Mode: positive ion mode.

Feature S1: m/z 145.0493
99.0439,1000 C5H7O2+ (CH2O2 lost) / 71.0491,277 C4H7O+ (C2H2O3 lost) / 122.0190,263 / 127.0388,260 C6H7O3+ (H2O lost) / 145.0494,161 C6H9O4+ (precursor) / 121.9660,159 / 85.0283,105 C4H5O2+ (C2H4O2 lost) / 81.0142,83 / 81.0334,79 C5H5O+ (CH2O2 + H2O lost) / 90.0195,59 / 69.0334,33 / 57.0336,33 / 88.0756,32
What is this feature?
Ion formula C6H9O4+; adduct and structure open. tR 158 s.

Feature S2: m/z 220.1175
90.0548,1000 C3H8NO2+ / 202.1071,321 C9H16NO4+ (H2O lost) / 184.0967,231 C9H14NO3+ (2 H2O lost) / 220.1173,203 C9H18NO5+ (precursor) / 116.0341,178 C4H6NO3+ / 103.0753,103 C5H11O2+ / 124.0757,97 C7H10NO+ (C2H8O4 lost) / 72.0444,81 C3H6NO+ / 98.0235,63 C4H4NO2+ / 142.0861,62 C7H12NO2+ (C2H6O3 lost) / 85.0648,61 C5H9O+ / 174.1123,43 C8H16NO3+ (CH2O2 lost) / 69.0698,37 C5H9+ / 95.0490,34 C6H7O+
What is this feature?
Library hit: pantothenic acid; C9H17NO5; [M+H]+; CC(C)(CO)C(O)C(=O)NCCC(=O)O. tR 158 s.

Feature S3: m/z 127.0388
127.0389,1000 C6H7O3+ (precursor) / 109.0283,337 C6H5O2+ (H2O lost) / 84.0149,325 / 93.0202,197 / 81.0334,167 C5H5O+ (CH2O2 lost) / 71.0491,97 C4H7O+ (C2O2 lost) / 75.0096,69 / 56.9650,53 / 55.0181,51 C3H3O+ (C3H4O2 lost) / 99.0440,40 C5H7O2+ (CO lost) / 69.0335,38 C4H5O+ (C2H2O2 lost) / 53.0388,29 C4H5+ (C2H2O3 lost) / 83.0126,25 C4H3O2+ (C2H4O lost) / 92.0180,23 / 81.0698,20 / 57.0335,17 C3H5O+ (C3H2O2 lost) / 64.9547,14
Best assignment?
Ion formula C6H7O3+; adduct and structure open. tR 159 s.

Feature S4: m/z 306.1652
147.0762,1000 C5H11N2O3+ / 86.0963,710 C5H12N+ / 132.1018,541 C6H14NO2+ / 133.0606,505 C4H9N2O3+ / 175.0711,492 C6H11N2O4+ / 60.0445,456 C2H6NO+ / 129.0657,456 C5H9N2O2+ / 118.0683,444 / 219.1335,392 C9H19N2O4+ (C3H5NO2 lost) / 102.0548,387 C4H8NO2+ / 136.0617,315 / 70.0651,193 C4H8N+ / 84.0444,183 C4H6NO+ / 87.0551,181 C3H7N2O+ / 104.0528,175 / 72.0808,171 C4H10N+ / 161.0917,164 C6H13N2O3+ / 84.0806,130 C5H10N+ / 183.1130,118 C9H15N2O2+ / 173.1283,114 C8H17N2O2+ / 129.1023,109 C6H13N2O+ / 144.0653,100 C6H10NO3+ / 201.1234,95 C9H17N2O3+ / 146.0633,94 / 98.0601,90 C5H8NO+ / 101.0708,71 C4H9N2O+ / 229.1176,47 C10H17N2O4+ (C2H7NO2 lost) / 157.0606,46 C6H9N2O3+ / 74.0601,41 C3H8NO+ / 97.0283,40 / 61.0107,37 / 56.0496,32
Best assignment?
Ion C12H24N3O6+, likely [M+H]+ of C12H23N3O6; structure open. tR 162 s.
Candidates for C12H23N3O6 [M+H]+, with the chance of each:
- Ser-Ser-Leu, CC(C)CC(NC(=O)C(CO)NC(=O)C(N)CO)C(=O)O: 0.10
- Ser-Ser-Ile, CCC(C)C(NC(=O)C(CO)NC(=O)C(N)CO)C(=O)O: 0.06
- none of these: 0.84

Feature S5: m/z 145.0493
99.0439,1000 C5H7O2+ (CH2O2 lost) / 122.0191,290 / 71.0491,278 C4H7O+ (C2H2O3 lost) / 127.0388,264 C6H7O3+ (H2O lost) / 145.0494,177 C6H9O4+ (precursor) / 85.0283,130 C4H5O2+ (C2H4O2 lost) / 121.9659,97 / 81.0142,91 / 81.0334,84 C5H5O+ (CH2O2 + H2O lost) / 90.0195,59 / 69.0335,44 C4H5O+ (C2H4O3 lost) / 97.0283,33
Best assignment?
Ion formula C6H9O4+; adduct and structure open. tR 162 s.

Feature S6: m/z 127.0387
127.0388,1000 C6H7O3+ (precursor) / 109.0283,349 C6H5O2+ (H2O lost) / 84.0149,289 / 81.0334,172 C5H5O+ (CH2O2 lost) / 93.0202,160 / 71.0490,94 C4H7O+ (C2O2 lost) / 75.0096,70 / 55.0181,50 C3H3O+ (C3H4O2 lost) / 99.0440,45 C5H7O2+ (CO lost) / 56.9650,44 / 69.0334,42 C4H5O+ (C2H2O2 lost) / 83.0127,36 C4H3O2+ (C2H4O lost) / 92.0181,31 / 81.0697,26 / 53.0388,20 C4H5+ (C2H2O3 lost) / 100.0753,16
Annotation?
Ion formula C6H7O3+; adduct and structure open. tR 163 s.

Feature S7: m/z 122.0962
105.0696,1000 C8H9+ (NH3 lost) / 79.0177,195 / 88.0229,106 / 56.9649,62 / 70.0124,43
Best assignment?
Ion formula C8H12N+; adduct and structure open. tR 164 s.

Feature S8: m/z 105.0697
105.0697,1000 C8H9+ (precursor) / 79.0541,243 C6H7+ (C2H2 lost) / 103.0541,172 / 95.0490,97 / 77.0384,36 C6H5+ (C2H4 lost)
What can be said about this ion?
Ion formula C8H9+; adduct and structure open. tR 165 s.

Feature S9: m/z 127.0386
127.0388,1000 C6H7O3+ (precursor) / 109.0283,378 C6H5O2+ (H2O lost) / 84.0149,304 / 93.0201,236 / 81.0334,177 C5H5O+ (CH2O2 lost) / 71.0491,86 C4H7O+ (C2O2 lost) / 55.0181,63 C3H3O+ (C3H4O2 lost) / 75.0096,54 / 56.9649,52 / 99.0437,44 C5H7O2+ (CO lost) / 69.0335,41 C4H5O+ (C2H2O2 lost) / 81.0698,34 / 92.0181,32 / 83.0128,32 C4H3O2+ (C2H4O lost) / 53.0387,26 C4H5+ (C2H2O3 lost) / 85.0647,19 / 64.9547,19 / 100.0756,15 / 57.0337,15
Best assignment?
Ion formula C6H7O3+; adduct and structure open. tR 167 s.

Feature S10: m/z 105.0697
105.0697,1000 C8H9+ (precursor) / 79.0541,231 C6H7+ (C2H2 lost) / 103.0540,179 / 95.0490,86 / 77.0383,45 C6H5+ (C2H4 lost)
Which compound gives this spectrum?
Ion formula C8H9+; adduct and structure open. tR 168 s.

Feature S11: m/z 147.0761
84.0443,1000 C4H6NO+ (CH5NO2 lost) / 130.0497,931 C5H8NO3+ (NH3 lost) / 106.0731,100 / 101.0708,78 C4H9N2O+ (CH2O2 lost) / 147.0759,52 C5H11N2O3+ (precursor) / 102.0550,36 C4H8NO2+ (CH3NO lost) / 124.0147,33
Identity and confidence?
[M+H]+ of Glutamine (C5H10N2O3); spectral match. N=C(O)CCC(N)C(=O)O. tR 169 s.

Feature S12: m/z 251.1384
163.0386,1000 C9H7O3+ (C4H12N2 lost) / 89.1071,231 C4H13N2+ / 72.0807,226 C4H10N+ / 234.1119,155 C13H16NO3+ (NH3 lost) / 251.1384,57 C13H19N2O3+ (precursor)
Which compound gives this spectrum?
Tentative: Caffeoyl putrescin (C13H18N2O3, [M+H]+), NCCCCNC(=O)C=Cc1ccc(O)c(O)c1, or a close isomer. tR 169 s.

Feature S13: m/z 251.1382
163.0386,1000 C9H7O3+ (C4H12N2 lost) / 72.0807,204 C4H10N+ / 89.1071,197 C4H13N2+ / 234.1119,168 C13H16NO3+ (NH3 lost) / 251.1384,57 C13H19N2O3+ (precursor)
Best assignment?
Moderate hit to Caffeoyl putrescin, NCCCCNC(=O)C=Cc1ccc(O)c(O)c1; C13H18N2O3 as [M+H]+. The formula is firmer than the structure. (Phenylpropanoids and polyketides > Cinnamic acids and derivatives). tR 172 s.

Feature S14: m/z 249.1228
204.1016,1000 C12H14NO2+ (CH3NO lost) / 72.0807,409 C4H10N+ / 221.1278,228 C12H17N2O2+ (CO lost) / 133.0281,189 C8H5O2+ / 86.0963,173 C5H12N+ / 134.0601,137 C8H8NO+ / 84.0445,136 C4H6NO+ / 237.1344,126 / 110.0714,124 / 232.0956,97 C13H14NO3+ (NH3 lost) / 130.0497,79 C5H8NO3+ / 166.0614,70 / 70.0650,70 C4H8N+ / 102.0547,58 C4H8NO2+ / 249.1230,52 C13H17N2O3+ (precursor) / 162.0547,50 C9H8NO2+ (C4H9NO lost) / 220.1081,44 / 223.1551,42
Identity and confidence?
Ion formula C13H17N2O3+; adduct and structure open. tR 174 s.
Candidates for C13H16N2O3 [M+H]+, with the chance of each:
- NCCCCNC(=O)C=CC1=CC(=O)C(=O)C=C1 (in silico): 0.17
- none of these: 0.83

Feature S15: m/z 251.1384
163.0387,1000 C9H7O3+ (C4H12N2 lost) / 89.1071,221 C4H13N2+ / 72.0807,212 C4H10N+ / 234.1120,177 C13H16NO3+ (NH3 lost) / 251.1385,60 C13H19N2O3+ (precursor)
Which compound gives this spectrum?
[M+H]+ of C13H18N2O3. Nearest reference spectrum Caffeoyl putrescin, NCCCCNC(=O)C=Cc1ccc(O)c(O)c1; the fit is partial, so an isomer is as likely. tR 174 s.

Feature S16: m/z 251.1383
163.0387,1000 C9H7O3+ (C4H12N2 lost) / 89.1072,209 C4H13N2+ / 72.0807,200 C4H10N+ / 234.1120,141 C13H16NO3+ (NH3 lost) / 251.1390,62 C13H19N2O3+ (precursor)
Annotation?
C13H18N2O3, [M+H]+: Caffeoyl putrescin or an isomer (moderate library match). NCCCCNC(=O)C=Cc1ccc(O)c(O)c1. tR 177 s.

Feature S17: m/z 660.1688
145.0605,1000 C5H9N2O3+ / 264.0319,159 C12H10NO4S+ / 211.0710,120 C9H11N2O4+ / 199.0711,100 C8H11N2O4+ / 236.0370,83 C11H10NO3S+ / 195.0108,79 C9H7O3S+ / 70.0287,55 C3H4NO+ / 194.0266,43 C9H8NO2S+ / 207.0110,35 / 130.0494,33
Annotation?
Ion formula C26H34N3O15S+; adduct and structure open. Class: Carboxylic acids and derivatives. tR 178 s.

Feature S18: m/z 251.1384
163.0386,1000 C9H7O3+ (C4H12N2 lost) / 89.1071,231 C4H13N2+ / 72.0807,219 C4H10N+ / 234.1119,176 C13H16NO3+ (NH3 lost) / 251.1385,48 C13H19N2O3+ (precursor)
Annotation?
Tentative: Caffeoyl putrescin (C13H18N2O3, [M+H]+), NCCCCNC(=O)C=Cc1ccc(O)c(O)c1, or a close isomer. Belongs to Phenylpropanoids and polyketides / Cinnamic acids and derivatives. tR 179 s.

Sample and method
Organism: Nicotiana benthamiana
Acquired on: Q Exactive
Study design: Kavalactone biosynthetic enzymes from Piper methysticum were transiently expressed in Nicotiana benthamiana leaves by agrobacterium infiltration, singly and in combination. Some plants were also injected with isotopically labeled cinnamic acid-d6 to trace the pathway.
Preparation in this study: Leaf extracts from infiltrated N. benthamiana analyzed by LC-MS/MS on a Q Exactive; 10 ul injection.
Genotype: expressing PmOMT4
Material: leaf
Treatment: no labeled substrate
Study: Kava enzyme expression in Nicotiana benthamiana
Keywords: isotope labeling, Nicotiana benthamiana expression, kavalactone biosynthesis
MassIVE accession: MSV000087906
